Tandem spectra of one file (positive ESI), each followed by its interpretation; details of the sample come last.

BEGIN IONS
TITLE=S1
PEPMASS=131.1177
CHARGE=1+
69.070 4
72.045 12 C3H6NO+ (loss of C3H9N)
72.081 47 C4H10N+ (*CCCCN)
84.081 13 C5H10N+ (loss of CH5NO)
86.060 5
86.096 57 C5H12N+ (loss of CH3NO)
90.055 21
114.091 100 C6H12NO+ (loss of NH3)
115.095 4
131.118 13 C6H15N2O+ precursor
END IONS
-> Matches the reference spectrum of N-acetylputrescine. Formula C6H14N2O, ion [M+H]+, structure CC(=O)NCCCCN. (Organic acids and derivatives / Carboximidic acids and derivatives). It comes off at 0.3 min.

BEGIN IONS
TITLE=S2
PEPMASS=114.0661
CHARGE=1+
55.055 1
60.045 1 C2H6NO+ (loss of C2H2N2)
68.050 1
72.045 4 C3H6NO+ (loss of CH2N2)
72.081 4
86.071 11 C3H8N3+ (loss of CO)
95.060 1
104.082 3
114.066 100 C4H8N3O+ precursor
END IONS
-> Ion formula C4H8N3O+; adduct and structure open. Confidence 1.00. It comes off at 0.3 min.
Possible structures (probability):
Creatinine, Cn1cc(O)nc1N as [M+H]+ (0.14)
Creatine, CN(CC(=O)O)C(=N)N as [M+H-H2O]+ (0.12)
other (0.74)

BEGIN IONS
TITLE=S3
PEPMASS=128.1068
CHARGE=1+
57.034 4 C3H5O+ (loss of C4H9N)
60.045 16 C2H6NO+ (loss of C5H8)
69.070 51 C5H9+ (loss of C2H5NO)
72.045 21 C3H6NO+ (loss of C4H8)
72.081 9 C4H10N+ (loss of C3H4O)
74.060 4 C3H8NO+ (loss of C4H6)
81.045 4
82.065 3 C5H8N+ (loss of C2H6O)
83.060 42
84.081 12 C5H10N+ (loss of C2H4O)
86.060 14 C4H8NO+ (loss of C3H6)
86.096 70 C5H12N+ (loss of C2H2O)
109.076 5
128.107 100 C7H14NO+ precursor
END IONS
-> Ion formula C7H14NO+; adduct and structure open. Confidence 1.00. It comes off at 0.3 min.

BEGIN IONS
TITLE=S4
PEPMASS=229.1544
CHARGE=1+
58.066 2 C3H8N+ (loss of C8H13NO3)
60.081 3 C3H10N+ (loss of C8H11NO3)
70.065 9 C4H8N+ (loss of C7H13NO3)
100.076 11 C5H10NO+ (loss of C6H11NO2)
114.055 1 C5H8NO2+ (loss of C6H13NO)
114.066 1
114.091 1 C6H12NO+ (loss of C5H9NO2)
116.071 1 C5H10NO2+ (loss of C6H11NO)
124.076 2 C7H10NO+ (loss of C4H11NO2)
142.086 16 C7H12NO2+ (loss of C4H9NO)
162.050 1
170.081 2 C8H12NO3+ (loss of C3H9N)
229.155 100 C11H21N2O3+ precursor
END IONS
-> Ion formula C11H21N2O3+; adduct and structure open. Class: Carboxylic acids and derivatives. Confidence 0.99. It comes off at 0.3 min.

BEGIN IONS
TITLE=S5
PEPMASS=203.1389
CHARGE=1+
70.065 18 C4H8N+ (loss of C5H11NO3)
86.096 23 C5H12N+ (loss of C4H7NO3)
88.087 9
100.076 100 C5H10NO+ (loss of C4H9NO2)
102.091 4 C5H12NO+ (loss of C4H7NO2)
116.071 18 C5H10NO2+ (loss of C4H9NO)
125.107 4 C7H13N2+ (loss of C2H6O3)
126.091 10 C7H12NO+ (loss of C2H7NO2)
158.129 7
168.102 6 C9H14NO2+ (loss of H2O + NH3)
172.108 5
185.128 6 C9H17N2O2+ (loss of H2O)
186.112 5 C9H16NO3+ (loss of NH3)
203.139 23 C9H19N2O3+ precursor
END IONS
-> Ion formula C9H19N2O3+; adduct and structure open. Confidence 1.00. It comes off at 0.3 min.

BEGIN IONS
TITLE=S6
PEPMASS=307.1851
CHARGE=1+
70.065 11 C4H8N+
84.081 39 C5H10N+
86.096 10 C5H12N+
126.091 51 C7H12NO+ (loss of C6H15NO5)
128.107 15 C7H14NO+ (loss of C6H13NO5)
145.133 10 C7H17N2O+ (loss of C6H10O5)
164.107 7 C10H14NO+ (loss of C3H13NO5)
223.144 100 C12H19N2O2+ (loss of CH8O4)
230.139 8 C11H20NO4+ (loss of C2H7NO2)
235.144 7 C13H19N2O2+ (loss of H8O4)
253.154 16 C13H21N2O3+ (loss of 3 H2O)
271.165 10 C13H23N2O4+ (loss of 2 H2O)
289.175 16 C13H25N2O5+ (loss of H2O)
307.186 13 C13H27N2O6+ precursor
END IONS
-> Likely formula C13H26N2O6 ([M+H]+, ion C13H27N2O6+). Class: Organooxygen compounds. Confidence 0.99. It comes off at 0.3 min.
Possible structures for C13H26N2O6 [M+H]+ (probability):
CC(=O)NCCCCCNCC(=O)C(O)C(O)C(O)CO (in silico) (0.18)
CC(=O)NCCCCCNCC1(O)OC(CO)C(O)C1O (in silico) (0.03)
other (0.79)

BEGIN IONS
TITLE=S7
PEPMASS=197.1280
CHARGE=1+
84.081 28 C5H10N+ (loss of C5H7NO2)
87.055 5 C3H7N2O+ (loss of C7H10O)
121.076 100 C7H9N2+ (loss of C3H8O2)
135.092 8 C8H11N2+ (loss of C2H6O2)
139.087 16 C7H11N2O+ (loss of C3H6O)
161.107 4 C10H13N2+ (loss of 2 H2O)
179.118 26 C10H15N2O+ (loss of H2O)
197.128 59 C10H17N2O2+ precursor
END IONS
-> Ion formula C10H17N2O2+; adduct and structure open. Confidence 0.98. It comes off at 0.3 min.

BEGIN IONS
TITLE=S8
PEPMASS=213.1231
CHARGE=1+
70.065 26 C4H8N+ (loss of C6H9NO3)
84.081 3 C5H10N+ (loss of C5H7NO3)
99.092 6 C5H11N2+ (loss of C5H6O3)
116.071 6 C5H10NO2+ (loss of C5H7NO)
121.076 8 C7H9N2+ (loss of C3H8O3)
123.092 4 C7H11N2+ (loss of C3H6O3)
135.092 16 C8H11N2+ (loss of C2H6O3)
149.107 4 C9H13N2+ (loss of CH2O2 + H2O)
151.087 3 C8H11N2O+ (loss of C2H6O2)
165.102 6 C9H13N2O+ (loss of CH4O2)
177.102 9 C10H13N2O+ (loss of 2 H2O)
195.113 34 C10H15N2O2+ (loss of H2O)
196.117 3
213.123 100 C10H17N2O3+ precursor
END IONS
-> Likely formula C10H16N2O3 ([M+H]+, ion C10H17N2O3+). Confidence 0.82. It comes off at 0.3 min.

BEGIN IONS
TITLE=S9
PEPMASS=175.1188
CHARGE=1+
60.056 69
70.065 100 C4H8N+ (loss of C2H7N3O2)
72.081 16 C4H10N+ (loss of C2H5N3O2)
84.081 5
86.096 10
112.076 10
112.087 8 C5H10N3+ (loss of CH5NO2)
114.055 5
116.071 65 C5H10NO2+ (*CCCC(N)C(=O)O)
130.097 24 C5H12N3O+ (loss of CH3NO)
158.081 5
158.093 21 C6H12N3O2+ (loss of NH3)
158.118 8
175.119 67 C6H15N4O2+ precursor
END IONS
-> Level 2: Arginine | C6H14N4O2 | [M+H]+ | C(CCNC(=N)N)C(N)C(=O)O. Compound class: Organic acids and derivatives / Carboxylic acids and derivatives. It comes off at 0.3 min.

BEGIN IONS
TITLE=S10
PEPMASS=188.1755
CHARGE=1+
58.066 18 C3H8N+ (loss of C6H14N2O)
70.065 19 C4H8N+ (loss of C5H14N2O)
72.081 93 C4H10N+ (loss of C5H12N2O)
84.081 18 C5H10N+ (loss of C4H12N2O)
100.076 63 C5H10NO+ (*CCCNC(C)=O)
112.112 16 C7H14N+ (loss of C2H8N2O)
114.091 56 C6H12NO+ (*CCCCNC(C)=O)
116.071 27
126.091 14
128.107 8 C7H14NO+ (loss of C2H8N2)
130.050 9
131.118 11 C6H15N2O+ (*NCCCCNC(C)=O)
171.149 100 C9H19N2O+ (loss of NH3)
188.176 100 C9H22N3O+ precursor
END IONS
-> [M+H]+ of C9H21N3O: N8-Acetylspermidine, CC(=O)NCCCCNCCCN. Class: Carboximidic acids and derivatives. Confidence 0.93. It comes off at 0.3 min.
Possible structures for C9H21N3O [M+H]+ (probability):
N8-Acetylspermidine, CC(=O)NCCCCNCCCN (0.93)
other (0.07)

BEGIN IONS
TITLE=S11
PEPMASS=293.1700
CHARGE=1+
70.065 63 C4H8N+
86.096 56 C5H12N+
88.039 16 C3H6NO2+
112.076 51 C6H10NO+ (loss of C6H15NO5)
114.091 33 C6H12NO+ (loss of C6H13NO5)
132.102 39 C6H14NO2+ (loss of C6H11NO4)
144.102 14 C7H14NO2+ (loss of C5H11NO4)
209.128 89 C11H17N2O2+ (loss of CH8O4)
212.128 17 C11H18NO3+ (loss of CH7NO3)
230.139 76 C11H20NO4+ (loss of CH5NO2)
248.149 15 C11H22NO5+ (loss of CH3NO)
258.133 61 C12H20NO5+ (loss of H2O + NH3)
275.160 19 C12H23N2O5+ (loss of H2O)
276.143 100 C12H22NO6+ (loss of NH3)
END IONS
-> Likely formula C12H24N2O6 ([M+H]+, ion C12H25N2O6+). Class: Carboxylic acids and derivatives. Confidence 0.99. It comes off at 0.3 min.

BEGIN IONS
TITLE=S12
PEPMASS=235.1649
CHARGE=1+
81.034 14 C5H5O+ (loss of C5H18N2O3)
84.081 99 C5H10N+ (loss of C5H13NO4)
86.096 100 C5H12N+ (loss of C5H11NO4)
103.123 13 C5H15N2+ (loss of C5H8O4)
110.071 16
164.107 31 C10H14NO+ (loss of H9NO3)
181.133 10 C10H17N2O+ (loss of 3 H2O)
182.118 25 C10H16NO2+ (loss of 2 H2O + NH3)
199.144 18 C10H19N2O2+ (loss of 2 H2O)
200.128 12 C10H18NO3+ (loss of H2O + NH3)
207.054 12
217.155 11 C10H21N2O3+ (loss of H2O)
218.103 16
235.167 24 C10H23N2O4+ precursor
END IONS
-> Likely formula C10H22N2O4 ([M+H]+, ion C10H23N2O4+). Class: Organooxygen compounds. Confidence 0.94. It comes off at 0.3 min.
Possible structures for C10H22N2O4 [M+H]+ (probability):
1-(5-aminopentylamino)-3,4,5-trihydroxypentan-2-one, NCCCCCNCC(=O)C(O)C(O)CO (0.39)
NCCCCCNCC1OC(O)C(O)C1O (in silico) (0.03)
other (0.58)

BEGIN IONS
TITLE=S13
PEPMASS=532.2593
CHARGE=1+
85.028 6 C4H5O2+
86.096 91
97.028 13 C5H5O2+
132.102 100
143.070 18 C7H11O3+
203.091 4 C9H15O5+
END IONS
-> Precursor ion composition C21H42NO14+; no structure assigned. It comes off at 0.4 min.

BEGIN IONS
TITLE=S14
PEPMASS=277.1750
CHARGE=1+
84.081 6 C5H10N+ (loss of C7H15NO5)
86.060 31 C4H8NO+ (loss of C8H17NO4)
86.096 32 C5H12N+ (loss of C7H13NO5)
96.044 4 C5H6NO+ (loss of C7H19NO4)
128.107 20 C7H14NO+ (loss of C5H11NO4)
132.102 17 C6H14NO2+ (loss of C6H11NO3)
145.133 8 C7H17N2O+ (loss of C5H8O4)
146.081 11 C6H12NO3+ (loss of C6H13NO2)
164.107 22 C10H14NO+ (loss of C2H11NO4)
223.144 100 C12H19N2O2+ (loss of 3 H2O)
224.147 6
230.139 6 C11H20NO4+ (loss of CH5NO)
258.133 5
277.175 8 C12H25N2O5+ precursor
END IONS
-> Likely formula C12H24N2O5 ([M+H]+, ion C12H25N2O5+). Confidence 0.84. It comes off at 0.4 min.
Possible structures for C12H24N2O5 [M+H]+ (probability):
CC(=O)NCCCCCNCC(=O)C(O)C(O)CO (in silico) (0.12)
other (0.88)

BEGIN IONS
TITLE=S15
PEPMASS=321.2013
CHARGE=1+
84.081 59 C5H10N+
86.096 27 C5H12N+
132.102 11 C6H14NO2+ (loss of C8H15NO4)
140.107 36 C8H14NO+ (loss of C6H15NO5)
142.123 9 C8H16NO+ (loss of C6H13NO5)
159.149 9 C8H19N2O+ (loss of C6H10O5)
164.107 12 C10H14NO+ (loss of C4H15NO5)
176.107 8 C11H14NO+ (loss of C3H15NO5)
237.160 100 C13H21N2O2+ (loss of CH8O4)
238.163 7
267.170 20 C14H23N2O3+ (loss of 3 H2O)
285.180 9 C14H25N2O4+ (loss of 2 H2O)
303.191 16 C14H27N2O5+ (loss of H2O)
321.202 14 C14H29N2O6+ precursor
END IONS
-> Likely formula C14H28N2O6 ([M+H]+, ion C14H29N2O6+). Confidence 0.97. It comes off at 0.4 min.
Possible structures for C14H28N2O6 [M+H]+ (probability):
CCC(=O)NCCCCCNCC(=O)C(O)C(O)C(O)CO (in silico) (0.20)
other (0.80)

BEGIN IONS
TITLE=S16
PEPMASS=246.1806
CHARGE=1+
70.065 20 C4H8N+ (loss of C7H16N2O3)
72.081 100 C4H10N+ (loss of C7H14N2O3)
83.060 26 C4H7N2+ (loss of C7H17NO3)
84.044 55 C4H6NO+ (loss of C7H18N2O2)
84.081 40 C5H10N+ (loss of C6H14N2O3)
86.096 50 C5H12N+ (loss of C6H12N2O3)
118.086 55 C5H12NO2+ (loss of C6H12N2O)
158.081 18 C7H12NO3+ (loss of C4H12N2)
183.113 93 C9H15N2O2+ (loss of C2H9NO)
200.127 40 C10H18NO3+ (loss of CH6N2)
228.134 55
229.118 45
229.154 39 C11H21N2O3+ (loss of NH3)
246.181 83 C11H24N3O3+ precursor
END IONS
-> Likely formula C11H23N3O3 ([M+H]+, ion C11H24N3O3+). Class: Carboxylic acids and derivatives. Confidence 0.82. It comes off at 0.4 min.

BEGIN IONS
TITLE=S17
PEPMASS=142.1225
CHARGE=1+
57.034 14 C3H5O+ (loss of C5H11N)
69.070 46 C5H9+ (loss of C3H7NO)
72.081 11 C4H10N+ (loss of C4H6O)
74.060 22 C3H8NO+ (loss of C5H8)
81.045 24
84.081 16 C5H10N+ (loss of C3H6O)
85.028 15
86.060 33 C4H8NO+ (loss of C4H8)
86.096 100 C5H12N+ (loss of C3H4O)
95.060 15
113.964 8
123.055 89
124.059 12
142.123 73 C8H16NO+ precursor
END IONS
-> Ion formula C8H16NO+; adduct and structure open. Confidence 0.99. It comes off at 0.4 min.

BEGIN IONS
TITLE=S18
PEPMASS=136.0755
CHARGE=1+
70.065 16 C4H8N+ (loss of C4H2O)
87.100 12
91.054 100 C7H7+ (loss of CH3NO)
118.065 5 C8H8N+ (loss of H2O)
119.049 54 C8H7O+ (loss of NH3)
136.076 69 C8H10NO+ precursor
END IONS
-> Ion formula C8H10NO+; adduct and structure open. Possibly formed in the source. Confidence 1.00. It comes off at 0.4 min.

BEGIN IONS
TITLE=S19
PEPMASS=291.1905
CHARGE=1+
84.081 9 C5H10N+
86.060 5 C4H8NO+
86.096 18 C5H12N+
100.076 6 C5H10NO+ (loss of C8H17NO4)
142.123 9 C8H16NO+ (loss of C5H11NO4)
159.149 5 C8H19N2O+ (loss of C5H8O4)
164.107 25 C10H14NO+ (loss of C3H13NO4)
237.160 100 C13H21N2O2+ (loss of 3 H2O)
238.163 8
291.191 7 C13H27N2O5+ precursor
END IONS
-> Best ion formula, uncertain: C13H27N2O5+. Confidence 0.51. It comes off at 0.4 min.
Possible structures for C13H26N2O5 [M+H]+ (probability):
CCC(=O)NCCCCCNCC(=O)C(O)C(O)CO (in silico) (0.13)
other (0.87)

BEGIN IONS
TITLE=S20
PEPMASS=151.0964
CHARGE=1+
56.050 11
57.034 28 C3H5O+ (loss of C3H10O3)
59.050 4 C3H7O+ (loss of C3H8O3)
61.011 5
75.044 18 C3H7O2+ (loss of C3H8O2)
89.060 100 C4H9O2+ (loss of C2H6O2)
104.053 8
107.049 5
133.032 6
134.060 17
END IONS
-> Likely formula C6H14O4 ([M+H]+, ion C6H15O4+). Confidence 0.96. It comes off at 0.4 min.
Possible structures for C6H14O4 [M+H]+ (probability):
Triethylene glycol, OCCOCCOCCO (0.34)
other (0.66)

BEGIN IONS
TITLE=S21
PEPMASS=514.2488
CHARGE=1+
85.028 24 C4H5O2+
86.096 23 C5H12N+
88.039 7 C3H6NO2+
97.028 26 C5H5O2+
127.039 10 C6H7O3+
132.102 22 C6H14NO2+
143.070 11 C7H11O3+
144.102 9 C7H14NO2+
210.112 14 C11H16NO3+
212.128 10 C11H18NO3+
230.139 44 C11H20NO4+
248.149 12 C11H22NO5+
258.133 49 C12H20NO5+
276.144 100 C12H22NO6+
END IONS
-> Formula only (level 4): ion C21H40NO13+; adduct uncertain. It comes off at 0.4 min.

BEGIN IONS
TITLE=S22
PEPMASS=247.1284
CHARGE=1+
70.065 21 C4H8N+ (loss of C6H11NO5)
72.081 100 C4H10N+ (loss of C6H9NO5)
84.044 44 C4H6NO+ (loss of C6H13NO4)
84.081 18 C5H10N+ (loss of C5H9NO5)
86.096 24 C5H12N+ (loss of C5H7NO5)
118.086 68 C5H12NO2+ (loss of C5H7NO3)
130.050 14
141.102 13 C7H13N2O+ (loss of C3H6O4)
166.086 15 C9H12NO2+ (loss of CH7NO3)
183.113 29 C9H15N2O2+ (loss of CH2O2 + H2O)
184.097 21 C9H14NO3+ (loss of CH5NO2)
212.092 12 C10H14NO4+ (loss of H2O + NH3)
229.118 16 C10H17N2O4+ (loss of H2O)
229.154 13
END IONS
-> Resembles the [M+H]+ spectrum of Pyroglutamylvaline (CC(C)C(NC(=O)C1CCC(=O)N1)C(=O)O, m/z 229.1183); the precursor differs by +H2O. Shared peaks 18, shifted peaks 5. That gives C10H19N2O5+. The formula is firmer than the structure. It comes off at 0.4 min.

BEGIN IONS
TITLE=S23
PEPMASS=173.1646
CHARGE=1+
71.049 6 C4H7O+ (loss of C5H14N2)
72.081 15 C4H10N+ (loss of C5H11NO)
86.096 100 C5H12N+ (loss of C4H9NO)
100.076 9 C5H10NO+ (loss of C4H11N)
103.123 7 C5H15N2+ (loss of C4H6O)
114.091 56 C6H12NO+ (loss of C3H9N)
131.118 26 C6H15N2O+ (loss of C3H6)
156.138 39 C9H18NO+ (loss of NH3)
173.165 42 C9H21N2O+ precursor
END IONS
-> Ion formula C9H21N2O+; adduct and structure open. Class: Carboximidic acids and derivatives. Confidence 1.00. It comes off at 0.4 min.

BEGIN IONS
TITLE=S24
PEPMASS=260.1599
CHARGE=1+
69.070 6
83.060 31 C4H7N2+ (loss of C7H15NO4)
84.044 54 C4H6NO+ (loss of C7H16N2O3)
84.081 8
86.096 92 C5H12N+ (loss of C6H10N2O4)
101.071 6 C4H9N2O+ (loss of C7H13NO3)
102.055 6 C4H8NO2+ (loss of C7H14N2O2)
129.066 30 C5H9N2O2+ (loss of C6H13NO2)
132.102 46 C6H14NO2+ (loss of C5H8N2O2)
143.118 15
196.145 17
197.128 100 C10H17N2O2+ (loss of CH5NO2)
242.150 65 C11H20N3O3+ (loss of H2O)
243.133 39 C11H19N2O4+ (loss of NH3)
END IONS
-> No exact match. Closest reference: gamma-Glutamylleucine, CC(C)CC(NC(=O)CCC(N)C(=O)O)C(=O)O ([M+H]+ 261.1445), shifted by -0.9840 (+HN -O). 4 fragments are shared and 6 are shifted. Ion C11H22N3O4+, neutral C11H21N3O4. The scaffold is a hypothesis. It comes off at 0.5 min.

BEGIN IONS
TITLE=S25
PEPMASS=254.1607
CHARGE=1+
70.065 7 C4H8N+ (loss of C7H12N4O2)
84.081 8 C5H10N+ (loss of C6H10N4O2)
87.044 7 C4H7O2+ (loss of C7H13N5)
89.060 13
103.039 18
107.049 8 C7H7O+ (loss of C4H13N5O)
110.071 30 C5H8N3+ (loss of C6H12N2O2)
147.022 9
167.118 8 C9H15N2O+ (loss of C2H5N3O)
194.129 15 C10H16N3O+ (loss of CH4N2O)
195.113 100 C10H15N2O2+ (loss of CH5N3)
209.165 6
237.137 7
254.161 86 C11H20N5O2+ precursor
END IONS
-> Ion formula C11H20N5O2+; adduct and structure open. Class: Carboxylic acids and derivatives. Confidence 0.96. It comes off at 0.5 min.
Possible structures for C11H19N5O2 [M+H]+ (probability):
Verpacamide A, NC(N)=NCCCC1NC(=O)C2CCCN2C1=O (0.23)
other (0.77)

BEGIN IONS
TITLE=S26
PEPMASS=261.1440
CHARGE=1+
69.070 4 C5H9+ (loss of C6H12N2O5)
83.060 8 C4H7N2+ (loss of C7H14O5)
84.044 51 C4H6NO+ (loss of C7H15NO4)
86.096 74 C5H12N+ (loss of C6H9NO5)
102.055 10 C4H8NO2+ (loss of C7H13NO3)
129.066 30 C5H9N2O2+ (loss of C6H12O3)
132.102 43 C6H14NO2+ (loss of C5H7NO3)
143.118 6 C7H15N2O+ (loss of C4H6O4)
197.128 100 C10H17N2O2+ (loss of CH2O2 + H2O)
198.131 7
225.124 5 C11H17N2O3+ (loss of 2 H2O)
242.150 13
243.133 37 C11H19N2O4+ (loss of H2O)
END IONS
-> Likely formula C11H20N2O5 ([M+H]+, ion C11H21N2O5+). Class: Carboxylic acids and derivatives. Confidence 0.99. It comes off at 0.5 min.
Possible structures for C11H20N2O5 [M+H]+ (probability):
glutamylisoleucine, CCC(C)C(NC(=O)C(N)CCC(=O)O)C(=O)O (0.43)
Glu-Leu, CC(C)CC(NC(=O)C(N)CCC(=O)O)C(=O)O (0.03)
gamma-Glu-Ile, CCC(C)C(NC(=O)CCC(N)C(=O)O)C(=O)O (0.03)
other (0.51)

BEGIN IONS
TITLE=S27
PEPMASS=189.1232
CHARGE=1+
58.066 5 C3H8N+ (loss of C5H9NO3)
72.081 10 C4H10N+ (loss of C4H7NO3)
75.055 12 C2H7N2O+ (loss of C6H10O2)
86.096 100 C5H12N+ (loss of C3H5NO3)
100.076 5 C5H10NO+ (loss of C3H7NO2)
112.112 4 C7H14N+ (loss of CH3NO3)
114.091 15 C6H12NO+ (loss of C2H5NO2)
132.102 47 C6H14NO2+ (loss of C2H3NO)
143.118 47 C7H15N2O+ (loss of CH2O2)
171.149 25
172.153 4
END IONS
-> Ion formula C8H17N2O3+; adduct and structure open. Class: Carboxylic acids and derivatives. Confidence 1.00. It comes off at 0.5 min.

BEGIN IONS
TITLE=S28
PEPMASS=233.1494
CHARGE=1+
56.050 9 C3H6N+ (loss of C7H15NO4)
74.060 100 C3H8NO+ (loss of C7H13NO3)
86.096 24 C5H12N+ (loss of C5H9NO4)
101.071 5 C4H9N2O+ (loss of C6H12O3)
132.102 28 C6H14NO2+ (loss of C4H7NO2)
187.144 20 C9H19N2O2+ (loss of CH2O2)
215.139 5 C10H19N2O3+ (loss of H2O)
233.149 11 C10H21N2O4+ precursor
END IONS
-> Ion formula C10H21N2O4+; adduct and structure open. Class: Carboxylic acids and derivatives. Confidence 1.00. It comes off at 0.5 min.

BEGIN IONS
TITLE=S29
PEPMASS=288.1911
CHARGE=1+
72.081 45 C4H10N+
84.081 23 C5H10N+
86.096 79 C5H12N+
100.076 19 C5H10NO+ (loss of C8H16N2O3)
129.102 47 C6H13N2O+ (loss of C7H13NO3)
132.102 18 C6H14NO2+ (loss of C7H12N2O2)
142.123 39 C8H16NO+ (loss of C5H10N2O3)
143.118 31 C7H15N2O+ (loss of C6H11NO3)
159.149 100 C8H19N2O+ (loss of C5H7NO3)
171.113 15 C8H15N2O2+ (loss of C5H11NO2)
171.149 28 C9H19N2O+ (loss of C4H7NO3)
189.123 32 C8H17N2O3+ (loss of C5H9NO)
225.160 31 C12H21N2O2+ (loss of CH5NO2)
288.191 26 C13H26N3O4+ precursor
END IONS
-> Likely formula C13H25N3O4 ([M+H]+, ion C13H26N3O4+). Confidence 0.97. It comes off at 0.5 min.
Possible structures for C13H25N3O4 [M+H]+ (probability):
CCC(=O)NCCCCCNC(=O)CCC(N)C(=O)O (in silico) (0.05)
Gly-Val-Ile, CCC(C)C(NC(=O)C(NC(=O)CN)C(C)C)C(=O)O (0.04)
Gly-Ile-Val, CCC(C)C(NC(=O)CN)C(=O)NC(C(=O)O)C(C)C (0.03)
other (0.88)

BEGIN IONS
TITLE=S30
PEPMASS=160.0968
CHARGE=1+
72.081 6 C4H10N+ (loss of C3H4O3)
86.060 59 C4H8NO+ (loss of C3H6O2)
86.096 23 C5H12N+ (loss of C2H2O3)
90.055 5 C3H8NO2+ (loss of C4H6O)
100.076 100 C5H10NO+ (loss of C2H4O2)
104.070 4 C4H10NO2+ (loss of C3H4O)
113.107 7
113.964 4
142.086 5 C7H12NO2+ (loss of H2O)
142.123 9
END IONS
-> Likely formula C7H13NO3 ([M+H]+, ion C7H14NO3+). Confidence 0.97. It comes off at 0.5 min.

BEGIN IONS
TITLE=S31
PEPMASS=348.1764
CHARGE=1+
72.081 20 C4H10N+
74.060 26 C3H8NO+
84.081 18 C5H10N+
86.096 100 C5H12N+
129.102 16 C6H13N2O+
132.102 27 C6H14NO2+
143.118 16 C7H15N2O+
173.128 23 C8H17N2O2+ (loss of C6H9NO5)
183.113 16 C9H15N2O2+ (loss of C5H11NO5)
189.087 27 C7H13N2O4+ (loss of C7H13NO3)
200.139 33 C9H18N3O2+ (loss of C5H8O5)
201.123 76 C9H17N2O3+ (loss of C5H9NO4)
217.082 16 C8H13N2O5+ (loss of C6H13NO2)
303.144 15
END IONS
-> Likely formula C14H25N3O7 ([M+H]+, ion C14H26N3O7+). Class: Polypeptides. Confidence 0.97. It comes off at 0.5 min.

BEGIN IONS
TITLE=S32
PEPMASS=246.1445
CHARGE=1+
69.070 20 C5H9+ (loss of C5H11N3O4)
84.081 100 C5H10N+ (loss of C5H10N2O4)
86.096 88 C5H12N+ (loss of C5H8N2O4)
87.055 37 C3H7N2O+ (loss of C7H13NO3)
104.053 39
116.071 60 C5H10NO2+ (loss of C5H10N2O2)
132.102 48 C6H14NO2+ (loss of C4H6N2O2)
141.102 55 C7H13N2O+ (loss of C3H7NO3)
166.086 75 C9H12NO2+ (loss of CH8N2O2)
187.108 44 C8H15N2O3+ (loss of C2H5NO)
201.123 24 C9H17N2O3+ (loss of CH3NO)
212.092 71
229.118 25 C10H17N2O4+ (loss of NH3)
229.154 21
END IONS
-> Level 3: related to the [M+H]+ ion of aspartylleucine, CC(C)CC(NC(=O)C(N)CC(=O)O)C(=O)O, with +HN -O (-0.9840 Da). (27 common, 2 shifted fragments) Likely C10H19N3O4, observed as [M+H]+. The link is tentative. It comes off at 0.6 min.

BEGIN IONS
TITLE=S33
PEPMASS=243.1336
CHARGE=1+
70.065 7 C4H8N+ (loss of C7H11NO4)
83.060 17 C4H7N2+ (loss of C7H12O4)
84.044 66 C4H6NO+ (loss of C7H13NO3)
84.081 10 C5H10N+ (loss of C6H9NO4)
86.096 100 C5H12N+ (loss of C6H7NO4)
112.037 29
129.066 21 C5H9N2O2+ (loss of C6H10O2)
132.102 49 C6H14NO2+ (loss of C5H5NO2)
139.051 16
153.052 23
197.128 59 C10H17N2O2+ (loss of CH2O2)
224.089 23
225.160 12
243.133 9 C11H19N2O4+ precursor
END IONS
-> Ion formula C11H19N2O4+; adduct and structure open. Class: Carboxylic acids and derivatives. Confidence 1.00. It comes off at 0.6 min.

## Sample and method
Sample origin: Homo sapiens
Instrument: Q Exactive
Study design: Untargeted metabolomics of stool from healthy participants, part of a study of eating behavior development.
Method: C18 RP-UHPLC, Q Exactive, positive mode
Clinical group: healthy
Material: stool
Extract: ethanol-water (9:1)
Title: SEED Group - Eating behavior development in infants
